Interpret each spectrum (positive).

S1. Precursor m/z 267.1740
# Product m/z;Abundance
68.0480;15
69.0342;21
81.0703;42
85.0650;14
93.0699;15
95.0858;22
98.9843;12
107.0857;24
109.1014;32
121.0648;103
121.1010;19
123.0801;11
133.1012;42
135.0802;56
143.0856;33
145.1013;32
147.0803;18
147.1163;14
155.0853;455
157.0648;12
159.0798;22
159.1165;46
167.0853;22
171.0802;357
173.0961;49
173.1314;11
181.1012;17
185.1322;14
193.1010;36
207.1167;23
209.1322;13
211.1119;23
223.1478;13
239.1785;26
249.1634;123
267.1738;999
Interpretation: Composition C19H23O+; not identified further. Class: Steroids and steroid derivatives. Eluted at 18.6 min.
Peaks: 267.1738 C19H23O+ precursor | 249.1634 C19H21+ (loss of H2O) | 239.1785 C18H23+ (loss of CO) | 211.1119 C15H15O+ (loss of C4H8) | 207.1167 C16H15+ (loss of C3H8O) | 193.1010 C15H13+ (loss of C4H10O) | 173.0961 C12H13O+ (loss of C7H10) | 171.0802 C12H11O+ (loss of C7H12) | 167.0853 C13H11+ | 159.1165 C12H15+ | 159.0798 C11H11O+ | 155.0853 C12H11+ | 145.1013 C11H13+ | 143.0856 C11H11+ | 135.0802 C9H11O+ | 133.1012 C10H13+ | 121.0648 C8H9O+ | 109.1014 C8H13+ | 107.0857 C8H11+ | 95.0858 C7H11+ | 81.0703 C6H9+ | 69.0342 C4H5O+

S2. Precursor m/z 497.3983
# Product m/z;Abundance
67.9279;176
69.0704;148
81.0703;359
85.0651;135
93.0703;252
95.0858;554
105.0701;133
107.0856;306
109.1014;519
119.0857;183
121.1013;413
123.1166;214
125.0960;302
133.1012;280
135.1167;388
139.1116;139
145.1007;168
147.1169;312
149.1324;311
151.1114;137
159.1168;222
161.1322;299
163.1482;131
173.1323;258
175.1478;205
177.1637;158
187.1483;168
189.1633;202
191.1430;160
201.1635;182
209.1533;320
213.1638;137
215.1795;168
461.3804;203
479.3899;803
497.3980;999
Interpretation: Composition C33H53O3+; not identified further. Eluted at 18.5 min.
Peaks: 497.3980 C33H53O3+ precursor | 479.3899 C33H51O2+ (loss of H2O) | 215.1795 C16H23+ | 213.1638 C16H21+ | 209.1533 C13H21O2+ | 201.1635 C15H21+ | 191.1430 C13H19O+ | 189.1633 C14H21+ | 187.1483 C14H19+ | 177.1637 C13H21+ | 175.1478 C13H19+ | 173.1323 C13H17+ | 163.1482 C12H19+ | 161.1322 C12H17+ | 159.1168 C12H15+ | 151.1114 C10H15O+ | 149.1324 C11H17+ | 147.1169 C11H15+ | 145.1007 C11H13+ | 139.1116 C9H15O+ | 135.1167 C10H15+ | 133.1012 C10H13+ | 125.0960 C8H13O+ | 123.1166 C9H15+ | 119.0857 C9H11+ | 109.1014 C8H13+ | 107.0856 C8H11+ | 105.0701 C8H9+ | 95.0858 C7H11+ | 93.0703 C7H9+ | 85.0651 C5H9O+ | 81.0703 C6H9+ | 69.0704 C5H9+

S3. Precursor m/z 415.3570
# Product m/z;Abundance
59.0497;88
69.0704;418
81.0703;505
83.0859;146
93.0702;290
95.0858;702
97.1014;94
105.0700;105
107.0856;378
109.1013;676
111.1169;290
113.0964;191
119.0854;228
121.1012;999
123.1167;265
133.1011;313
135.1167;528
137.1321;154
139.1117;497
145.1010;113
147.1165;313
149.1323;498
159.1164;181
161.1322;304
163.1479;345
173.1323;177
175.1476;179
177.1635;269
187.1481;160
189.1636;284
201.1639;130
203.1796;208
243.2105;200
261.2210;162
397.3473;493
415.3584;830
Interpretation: Level 3: related to the [M+H-H2O]+ ion of 24(S)-hydroxycholesterol, CC(C)C(O)CCC(C)C1CCC2C3CC=C4CC(O)CCC4(C)C3CCC12C, with +CH2O (+30.0106 Da). Ion formula C28H47O2+. Treat the relationship as a lead only. Eluted at 18.4 min.
Peaks: 415.3584 C28H47O2+ precursor | 397.3473 C28H45O+ (loss of H2O) | 261.2210 C18H29O+ | 203.1796 C15H23+ | 201.1639 C15H21+ | 189.1636 C14H21+ | 187.1481 C14H19+ | 177.1635 C13H21+ | 175.1476 C13H19+ | 173.1323 C13H17+ | 163.1479 C12H19+ | 161.1322 C12H17+ | 159.1164 C12H15+ | 149.1323 C11H17+ | 147.1165 C11H15+ | 145.1010 C11H13+ | 139.1117 C9H15O+ | 137.1321 C10H17+ | 135.1167 C10H15+ | 133.1011 C10H13+ | 123.1167 C9H15+ | 119.0854 C9H11+ | 113.0964 C7H13O+ | 111.1169 C8H15+ | 109.1013 C8H13+ | 107.0856 C8H11+ | 105.0700 C8H9+ | 97.1014 C7H13+ | 95.0858 C7H11+ | 93.0702 C7H9+ | 83.0859 C6H11+ | 81.0703 C6H9+ | 69.0704 C5H9+

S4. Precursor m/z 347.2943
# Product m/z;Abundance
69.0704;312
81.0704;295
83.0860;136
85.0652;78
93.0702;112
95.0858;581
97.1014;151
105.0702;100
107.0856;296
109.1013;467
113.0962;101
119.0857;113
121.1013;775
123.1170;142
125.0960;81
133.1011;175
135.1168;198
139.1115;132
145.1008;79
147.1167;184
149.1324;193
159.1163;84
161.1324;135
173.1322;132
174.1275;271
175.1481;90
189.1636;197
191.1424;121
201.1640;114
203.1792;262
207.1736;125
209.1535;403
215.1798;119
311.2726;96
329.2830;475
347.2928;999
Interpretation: Composition C23H39O2+; not identified further. Eluted at 18.9 min.
Peaks: 347.2928 C23H39O2+ precursor | 329.2830 C23H37O+ (loss of H2O) | 311.2726 C23H35+ (loss of 2 H2O) | 215.1798 C16H23+ | 209.1535 C13H21O2+ | 207.1736 C14H23O+ | 203.1792 C15H23+ | 201.1640 C15H21+ | 191.1424 C13H19O+ | 189.1636 C14H21+ | 175.1481 C13H19+ | 173.1322 C13H17+ | 161.1324 C12H17+ | 159.1163 C12H15+ | 149.1324 C11H17+ | 147.1167 C11H15+ | 145.1008 C11H13+ | 139.1115 C9H15O+ | 135.1168 C10H15+ | 133.1011 C10H13+ | 125.0960 C8H13O+ | 123.1170 C9H15+ | 119.0857 C9H11+ | 113.0962 C7H13O+ | 109.1013 C8H13+ | 107.0856 C8H11+ | 105.0702 C8H9+ | 97.1014 C7H13+ | 95.0858 C7H11+ | 93.0702 C7H9+ | 85.0652 C5H9O+ | 83.0860 C6H11+ | 81.0704 C6H9+ | 69.0704 C5H9+

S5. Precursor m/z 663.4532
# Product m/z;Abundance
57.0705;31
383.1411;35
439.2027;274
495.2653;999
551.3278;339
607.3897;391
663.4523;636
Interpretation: Neutral formula C42H63O4P ([M+H]+); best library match Tris(2,4-di-tert-butylphenyl)phosphate, SMILES CC(C)(C)c1ccc(OP(=O)(Oc2ccc(C(C)(C)C)cc2C(C)(C)C)Oc2ccc(C(C)(C)C)cc2C(C)(C)C)c(C(C)(C)C)c1. Eluted at 18.5 min.
Peaks: 663.4523 C42H64O4P+ precursor | 607.3897 C38H56O4P+ (loss of C4H8) | 551.3278 C34H48O4P+ | 495.2653 C30H40O4P+ | 439.2027 C26H32O4P+ | 383.1411 C22H24O4P+

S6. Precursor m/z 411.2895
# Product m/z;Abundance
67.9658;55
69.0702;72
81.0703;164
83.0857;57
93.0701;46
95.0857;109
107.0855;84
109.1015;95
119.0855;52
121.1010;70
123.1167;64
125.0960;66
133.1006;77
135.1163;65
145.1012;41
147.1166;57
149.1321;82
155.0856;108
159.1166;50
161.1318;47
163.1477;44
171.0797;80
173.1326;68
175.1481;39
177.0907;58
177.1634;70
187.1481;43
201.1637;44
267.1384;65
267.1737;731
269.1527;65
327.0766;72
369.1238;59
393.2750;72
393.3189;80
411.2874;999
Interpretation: Composition C27H39O3+; not identified further. Eluted at 18.4 min.
Peaks: 411.2874 C27H39O3+ precursor | 269.1527 C18H21O2+ | 267.1737 C19H23O+ | 267.1384 C18H19O2+ | 201.1637 C15H21+ | 187.1481 C14H19+ | 177.1634 C13H21+ | 177.0907 C11H13O2+ | 175.1481 C13H19+ | 173.1326 C13H17+ | 171.0797 C12H11O+ | 163.1477 C12H19+ | 161.1318 C12H17+ | 159.1166 C12H15+ | 155.0856 C12H11+ | 149.1321 C11H17+ | 147.1166 C11H15+ | 145.1012 C11H13+ | 135.1163 C10H15+ | 133.1006 C10H13+ | 125.0960 C8H13O+ | 123.1167 C9H15+ | 119.0855 C9H11+ | 109.1015 C8H13+ | 107.0855 C8H11+ | 95.0857 C7H11+ | 93.0701 C7H9+ | 83.0857 C6H11+ | 81.0703 C6H9+ | 69.0702 C5H9+

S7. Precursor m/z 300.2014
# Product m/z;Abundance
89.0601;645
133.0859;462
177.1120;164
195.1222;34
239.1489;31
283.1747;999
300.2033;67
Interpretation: Best structure, with high confidence: Hexaethylene glycol, OCCOCCOCCOCCOCCOCCO (C12H26O7, [M+NH4]+). Eluted at 18.8 min.
Structure candidates for C12H26O7 [M+NH4]+, most likely first: Hexaethylene glycol, OCCOCCOCCOCCOCCOCCO (0.94) | none of these (0.06)
Peaks: 300.2033 C12H30NO7+ precursor | 283.1747 C12H27O7+ (loss of NH3) | 133.0859 C6H13O3+ | 89.0601 C4H9O2+

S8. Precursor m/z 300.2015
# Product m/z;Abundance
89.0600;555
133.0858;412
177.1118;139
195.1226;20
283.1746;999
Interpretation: Best structure, with high confidence: Hexaethylene glycol, OCCOCCOCCOCCOCCOCCO (C12H26O7, [M+NH4]+). Eluted at 18.6 min.
Structure candidates for C12H26O7 [M+NH4]+, most likely first: Hexaethylene glycol, OCCOCCOCCOCCOCCOCCO (0.94) | none of these (0.06)
Peaks: 283.1746 C12H27O7+ (loss of NH3) | 133.0858 C6H13O3+ | 89.0600 C4H9O2+

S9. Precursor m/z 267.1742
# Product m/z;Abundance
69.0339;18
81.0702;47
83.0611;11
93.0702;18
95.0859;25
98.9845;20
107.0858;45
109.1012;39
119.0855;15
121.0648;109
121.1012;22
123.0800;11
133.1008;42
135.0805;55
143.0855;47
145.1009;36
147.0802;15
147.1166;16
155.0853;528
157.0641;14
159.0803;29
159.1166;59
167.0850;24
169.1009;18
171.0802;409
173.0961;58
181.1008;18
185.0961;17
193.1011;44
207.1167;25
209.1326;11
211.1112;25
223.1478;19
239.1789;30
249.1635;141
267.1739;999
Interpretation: Composition C19H23O+; not identified further. Class: Steroids and steroid derivatives. Eluted at 18.5 min.
Peaks: 267.1739 C19H23O+ precursor | 249.1635 C19H21+ (loss of H2O) | 239.1789 C18H23+ (loss of CO) | 211.1112 C15H15O+ (loss of C4H8) | 207.1167 C16H15+ (loss of C3H8O) | 193.1011 C15H13+ (loss of C4H10O) | 173.0961 C12H13O+ (loss of C7H10) | 171.0802 C12H11O+ (loss of C7H12) | 167.0850 C13H11+ | 159.1166 C12H15+ | 159.0803 C11H11O+ | 155.0853 C12H11+ | 145.1009 C11H13+ | 143.0855 C11H11+ | 135.0805 C9H11O+ | 133.1008 C10H13+ | 121.0648 C8H9O+ | 109.1012 C8H13+ | 107.0858 C8H11+ | 95.0859 C7H11+ | 81.0702 C6H9+

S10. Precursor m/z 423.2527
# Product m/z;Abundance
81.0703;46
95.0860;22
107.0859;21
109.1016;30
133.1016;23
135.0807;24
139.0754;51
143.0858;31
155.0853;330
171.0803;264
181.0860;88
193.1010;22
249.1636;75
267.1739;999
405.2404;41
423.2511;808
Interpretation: Composition C27H35O4+; not identified further. Eluted at 18.9 min.
Peaks: 423.2511 C27H35O4+ precursor | 267.1739 C19H23O+ | 249.1636 C19H21+ | 181.0860 C10H13O3+ | 171.0803 C12H11O+ | 155.0853 C12H11+ | 139.0754 C8H11O2+ | 81.0703 C6H9+

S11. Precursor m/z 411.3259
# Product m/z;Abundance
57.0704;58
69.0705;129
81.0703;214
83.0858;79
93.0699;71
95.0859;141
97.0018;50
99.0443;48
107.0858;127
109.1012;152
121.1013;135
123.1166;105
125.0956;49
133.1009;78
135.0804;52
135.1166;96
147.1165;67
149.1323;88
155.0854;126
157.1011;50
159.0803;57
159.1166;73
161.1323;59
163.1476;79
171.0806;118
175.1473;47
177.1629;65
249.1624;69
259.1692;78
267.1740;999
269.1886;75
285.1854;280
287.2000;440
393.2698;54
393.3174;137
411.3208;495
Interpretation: Tentative composition C28H43O2+. Eluted at 18.3 min.
Peaks: 411.3208 C28H43O2+ precursor | 287.2000 C19H27O2+ | 285.1854 C19H25O2+ | 267.1740 C19H23O+ | 259.1692 C17H23O2+ | 177.1629 C13H21+ | 175.1473 C13H19+ | 171.0806 C12H11O+ | 163.1476 C12H19+ | 161.1323 C12H17+ | 159.1166 C12H15+ | 159.0803 C11H11O+ | 157.1011 C12H13+ | 155.0854 C12H11+ | 149.1323 C11H17+ | 147.1165 C11H15+ | 135.1166 C10H15+ | 135.0804 C9H11O+ | 133.1009 C10H13+ | 125.0956 C8H13O+ | 123.1166 C9H15+ | 109.1012 C8H13+ | 107.0858 C8H11+ | 99.0443 C5H7O2+ | 95.0859 C7H11+ | 93.0699 C7H9+ | 83.0858 C6H11+ | 81.0703 C6H9+ | 69.0705 C5H9+ | 57.0704 C4H9+

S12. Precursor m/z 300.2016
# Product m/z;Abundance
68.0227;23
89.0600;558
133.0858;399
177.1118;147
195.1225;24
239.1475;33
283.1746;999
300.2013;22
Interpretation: Best structure, with high confidence: Hexaethylene glycol, OCCOCCOCCOCCOCCOCCO (C12H26O7, [M+NH4]+). Class: Organooxygen compounds. Eluted at 18.4 min.
Structure candidates for C12H26O7 [M+NH4]+, most likely first: Hexaethylene glycol, OCCOCCOCCOCCOCCOCCO (0.94) | none of these (0.06)
Peaks: 300.2013 C12H30NO7+ precursor | 283.1746 C12H27O7+ (loss of NH3) | 133.0858 C6H13O3+ | 89.0600 C4H9O2+

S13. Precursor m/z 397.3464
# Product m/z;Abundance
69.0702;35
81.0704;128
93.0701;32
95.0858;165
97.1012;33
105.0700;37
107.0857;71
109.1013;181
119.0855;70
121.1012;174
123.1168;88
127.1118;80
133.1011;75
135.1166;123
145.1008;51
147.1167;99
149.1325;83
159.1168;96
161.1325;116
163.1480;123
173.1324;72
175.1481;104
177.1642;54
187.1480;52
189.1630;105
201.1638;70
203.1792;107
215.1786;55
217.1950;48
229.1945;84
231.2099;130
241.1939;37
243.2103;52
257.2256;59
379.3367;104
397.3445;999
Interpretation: Composition C28H45O+; not identified further. Eluted at 18.6 min.
Peaks: 397.3445 C28H45O+ precursor | 379.3367 C28H43+ (loss of H2O) | 257.2256 C19H29+ | 243.2103 C18H27+ | 231.2099 C17H27+ | 229.1945 C17H25+ | 217.1950 C16H25+ | 215.1786 C16H23+ | 203.1792 C15H23+ | 201.1638 C15H21+ | 189.1630 C14H21+ | 187.1480 C14H19+ | 177.1642 C13H21+ | 175.1481 C13H19+ | 173.1324 C13H17+ | 163.1480 C12H19+ | 161.1325 C12H17+ | 159.1168 C12H15+ | 149.1325 C11H17+ | 147.1167 C11H15+ | 145.1008 C11H13+ | 135.1166 C10H15+ | 133.1011 C10H13+ | 127.1118 C8H15O+ | 123.1168 C9H15+ | 119.0855 C9H11+ | 109.1013 C8H13+ | 107.0857 C8H11+ | 105.0700 C8H9+ | 97.1012 C7H13+ | 95.0858 C7H11+ | 93.0701 C7H9+ | 81.0704 C6H9+ | 69.0702 C5H9+

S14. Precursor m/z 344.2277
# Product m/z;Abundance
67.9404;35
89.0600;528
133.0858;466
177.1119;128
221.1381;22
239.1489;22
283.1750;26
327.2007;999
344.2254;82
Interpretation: Best structure, with high confidence: heptaethylene glycol, OCCOCCOCCOCCOCCOCCOCCO (C14H30O8, [M+NH4]+). Class: Organooxygen compounds. Eluted at 18.6 min.
Structure candidates for C14H30O8 [M+NH4]+, most likely first: heptaethylene glycol, OCCOCCOCCOCCOCCOCCOCCO (0.94) | none of these (0.06)
Peaks: 344.2254 C14H34NO8+ precursor | 327.2007 C14H31O8+ (loss of NH3) | 177.1119 C8H17O4+ | 133.0858 C6H13O3+ | 89.0600 C4H9O2+

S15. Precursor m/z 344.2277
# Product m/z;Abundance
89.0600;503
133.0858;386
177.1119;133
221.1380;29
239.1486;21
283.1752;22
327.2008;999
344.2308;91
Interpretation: Best structure, with high confidence: heptaethylene glycol, OCCOCCOCCOCCOCCOCCOCCO (C14H30O8, [M+NH4]+). Eluted at 18.8 min.
Structure candidates for C14H30O8 [M+NH4]+, most likely first: heptaethylene glycol, OCCOCCOCCOCCOCCOCCOCCO (0.94) | none of these (0.06)
Peaks: 344.2308 C14H34NO8+ precursor | 327.2008 C14H31O8+ (loss of NH3) | 177.1119 C8H17O4+ | 133.0858 C6H13O3+ | 89.0600 C4H9O2+

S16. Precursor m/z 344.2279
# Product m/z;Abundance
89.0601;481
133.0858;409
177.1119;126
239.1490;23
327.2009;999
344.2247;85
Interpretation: Best structure, with high confidence: heptaethylene glycol, OCCOCCOCCOCCOCCOCCOCCO (C14H30O8, [M+NH4]+). Class: Organooxygen compounds. Eluted at 18.4 min.
Structure candidates for C14H30O8 [M+NH4]+, most likely first: heptaethylene glycol, OCCOCCOCCOCCOCCOCCOCCO (0.94) | none of these (0.06)
Peaks: 344.2247 C14H34NO8+ precursor | 327.2009 C14H31O8+ (loss of NH3) | 177.1119 C8H17O4+ | 133.0858 C6H13O3+ | 89.0601 C4H9O2+

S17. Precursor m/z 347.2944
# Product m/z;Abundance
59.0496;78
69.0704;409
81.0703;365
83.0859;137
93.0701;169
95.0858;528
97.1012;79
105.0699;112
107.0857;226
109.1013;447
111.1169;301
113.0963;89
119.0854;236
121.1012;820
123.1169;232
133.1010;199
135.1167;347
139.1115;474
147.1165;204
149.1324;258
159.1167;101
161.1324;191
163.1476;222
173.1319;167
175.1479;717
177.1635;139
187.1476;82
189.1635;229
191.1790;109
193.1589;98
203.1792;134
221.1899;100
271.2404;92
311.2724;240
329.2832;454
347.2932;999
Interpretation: Composition C23H39O2+; not identified further. Eluted at 18.7 min.
Peaks: 347.2932 C23H39O2+ precursor | 329.2832 C23H37O+ (loss of H2O) | 311.2724 C23H35+ (loss of 2 H2O) | 221.1899 C15H25O+ | 203.1792 C15H23+ | 193.1589 C13H21O+ | 191.1790 C14H23+ | 189.1635 C14H21+ | 187.1476 C14H19+ | 177.1635 C13H21+ | 175.1479 C13H19+ | 173.1319 C13H17+ | 163.1476 C12H19+ | 161.1324 C12H17+ | 159.1167 C12H15+ | 149.1324 C11H17+ | 147.1165 C11H15+ | 139.1115 C9H15O+ | 135.1167 C10H15+ | 133.1010 C10H13+ | 123.1169 C9H15+ | 119.0854 C9H11+ | 113.0963 C7H13O+ | 111.1169 C8H15+ | 109.1013 C8H13+ | 107.0857 C8H11+ | 105.0699 C8H9+ | 97.1012 C7H13+ | 95.0858 C7H11+ | 93.0701 C7H9+ | 83.0859 C6H11+ | 81.0703 C6H9+ | 69.0704 C5H9+ | 59.0496 C3H7O+

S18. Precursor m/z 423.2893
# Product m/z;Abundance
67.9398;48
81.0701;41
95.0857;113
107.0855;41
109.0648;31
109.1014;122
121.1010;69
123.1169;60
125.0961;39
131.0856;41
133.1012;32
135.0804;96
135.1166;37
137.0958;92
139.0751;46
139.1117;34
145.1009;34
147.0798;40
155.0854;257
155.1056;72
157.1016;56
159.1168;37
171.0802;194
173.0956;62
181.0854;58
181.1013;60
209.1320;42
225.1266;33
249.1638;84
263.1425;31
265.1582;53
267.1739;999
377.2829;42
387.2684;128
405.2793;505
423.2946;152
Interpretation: Composition C28H39O3+; not identified further. Eluted at 18.7 min.
Peaks: 405.2793 C28H37O2+ (loss of H2O) | 387.2684 C28H35O+ (loss of 2 H2O) | 377.2829 C27H37O+ (loss of CH2O2) | 267.1739 C19H23O+ | 265.1582 C19H21O+ | 249.1638 C19H21+ | 209.1320 C16H17+ | 181.1013 C14H13+ | 181.0854 C10H13O3+ | 173.0956 C12H13O+ | 171.0802 C12H11O+ | 157.1016 C12H13+ | 155.0854 C12H11+ | 139.0751 C8H11O2+ | 137.0958 C9H13O+ | 135.0804 C9H11O+ | 131.0856 C10H11+ | 123.1169 C9H15+ | 109.1014 C8H13+ | 107.0855 C8H11+ | 95.0857 C7H11+ | 81.0701 C6H9+

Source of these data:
Source: Solanum capsicoides
Mass spectrometer: Q Exactive Plus
Preparation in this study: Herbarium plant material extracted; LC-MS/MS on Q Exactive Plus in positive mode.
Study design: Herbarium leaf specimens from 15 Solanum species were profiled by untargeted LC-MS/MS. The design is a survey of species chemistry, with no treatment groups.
Material: herbarium plant specimen
Method: positive mode, Q Exactive Plus
Study: RFA Herbarium Solanum samples 2018
